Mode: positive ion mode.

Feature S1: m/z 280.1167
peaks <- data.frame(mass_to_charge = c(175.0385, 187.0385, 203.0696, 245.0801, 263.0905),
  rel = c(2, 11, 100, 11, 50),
  ann = c(NA, "C11H7O3+ loss of C3H11NO2", "C12H11O3+ loss of C2H7NO2", "C14H13O4+ loss of H2O + NH3", "C14H15O5+ loss of NH3"))
Which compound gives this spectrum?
C14H18NO5+; most likely C14H14O5 as [M+NH4]+. No structure assigned. Class: Coumarins and derivatives. Confidence 0.99. Retention time: 2.7 min.
Ranked candidates for C14H14O5 [M+NH4]+: Khellactone, CC1(C)Oc2ccc3ccc(=O)oc3c2C(O)C1O 20%; CC1(C)Oc2c(ccc3ccc(=O)oc23)C(O)C1O 8%; other 72%

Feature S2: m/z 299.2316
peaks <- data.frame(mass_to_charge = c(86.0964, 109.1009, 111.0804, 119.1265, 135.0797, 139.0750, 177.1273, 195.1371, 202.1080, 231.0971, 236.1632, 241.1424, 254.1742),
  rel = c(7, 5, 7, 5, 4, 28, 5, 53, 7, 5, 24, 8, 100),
  ann = c("C5H12N+", "C8H13+ loss of C8H18N2O3", "C7H11O+ loss of C9H20N2O2", NA, "C9H11O+ loss of C7H20N2O2", "C8H11O2+ loss of C8H20N2O", NA, "C12H19O2+ loss of C4H12N2O", NA, NA, "C14H22NO2+ loss of C2H9NO", NA, "C14H24NO3+ loss of C2H7N"))
Best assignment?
Ion formula probably C16H31N2O3+. This ion alone may not settle the call. Confidence 0.50. Retention time: 2.9 min.

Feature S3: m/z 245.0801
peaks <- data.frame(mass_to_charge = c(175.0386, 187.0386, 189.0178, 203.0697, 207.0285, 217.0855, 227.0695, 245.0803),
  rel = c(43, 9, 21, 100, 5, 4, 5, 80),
  ann = c("C10H7O3+ loss of C4H6O", "C11H7O3+ loss of C3H6O", NA, "C12H11O3+ loss of C2H2O", NA, "C13H13O3+ loss of CO", "C14H11O3+ loss of H2O", "C14H13O4+ (precursor)"))
Annotation?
The ion is C14H13O4+. Confidence 1.00. Retention time: 3.2 min.

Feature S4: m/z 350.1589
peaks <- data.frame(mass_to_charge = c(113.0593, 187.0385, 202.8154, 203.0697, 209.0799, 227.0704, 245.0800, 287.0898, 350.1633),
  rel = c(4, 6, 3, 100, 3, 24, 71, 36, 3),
  ann = c("C6H9O2+", "C11H7O3+ loss of C7H17NO3", NA, "C12H11O3+ loss of C6H13NO3", NA, NA, "C14H13O4+ loss of C4H11NO2", "C16H15O5+ loss of C2H9NO", NA))
What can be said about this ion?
The ion is C18H24NO6+. Confidence 0.99. Retention time: 3.3 min.

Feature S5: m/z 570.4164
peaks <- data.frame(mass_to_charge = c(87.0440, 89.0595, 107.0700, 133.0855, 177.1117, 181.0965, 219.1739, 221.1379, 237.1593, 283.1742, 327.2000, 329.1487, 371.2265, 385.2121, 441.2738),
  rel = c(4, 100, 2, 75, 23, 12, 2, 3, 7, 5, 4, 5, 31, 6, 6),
  ann = c("C4H7O2+", "C4H9O2+", NA, "C6H13O3+", "C8H17O4+", NA, NA, NA, NA, "C12H27O7+", NA, NA, "C16H35O9+ loss of C12H25NO", NA, NA))
Best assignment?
C28H60NO10+; most likely C28H56O10 as [M+NH4]+. No structure assigned. Confidence 0.97. Retention time: 6.0 min.

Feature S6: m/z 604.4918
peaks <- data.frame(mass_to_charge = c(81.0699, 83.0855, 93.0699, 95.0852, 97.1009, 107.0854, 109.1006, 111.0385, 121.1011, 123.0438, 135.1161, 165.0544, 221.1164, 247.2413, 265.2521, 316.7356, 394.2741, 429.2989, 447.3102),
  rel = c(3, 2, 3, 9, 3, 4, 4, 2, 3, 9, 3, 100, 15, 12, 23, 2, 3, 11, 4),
  ann = c(NA, NA, NA, "C7H11+", NA, NA, "C8H13+", NA, NA, "C7H7O2+", NA, "C9H9O3+", "C13H17O3+", "C18H31+", "C18H33O+", NA, NA, NA, NA))
Identity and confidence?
C37H66NO5+; most likely C37H62O5 as [M+NH4]+. No structure assigned. Confidence 0.96. Retention time: 7.8 min.

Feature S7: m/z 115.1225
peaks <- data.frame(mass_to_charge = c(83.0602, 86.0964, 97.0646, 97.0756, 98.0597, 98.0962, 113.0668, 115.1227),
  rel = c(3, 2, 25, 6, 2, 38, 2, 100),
  ann = c(NA, "C5H12N+ loss of CH3N", NA, NA, NA, "C6H12N+ loss of NH3", NA, "C6H15N2+ (precursor)"))
Identity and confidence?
C6H15N2+; most likely C6H14N2 as [M+H]+. No structure assigned. Confidence 0.96. Retention time: 9.7 min.
Ranked candidates for C6H14N2 [M+H]+: 1,2-Cyclohexanediamine, NC1CCCCC1N 35%; other 65%

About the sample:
Organism or sample type: Homo sapiens
Instrument: Q Exactive
Study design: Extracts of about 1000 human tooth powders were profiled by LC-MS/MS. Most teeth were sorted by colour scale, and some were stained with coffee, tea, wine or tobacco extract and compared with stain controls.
Clinical group: no disease reported
Extract: methanol-water (1:1)
Method: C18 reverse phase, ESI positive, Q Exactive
Material: tooth powder
Dataset: phase2 1000 teeth
Keywords: Teeth, Stains
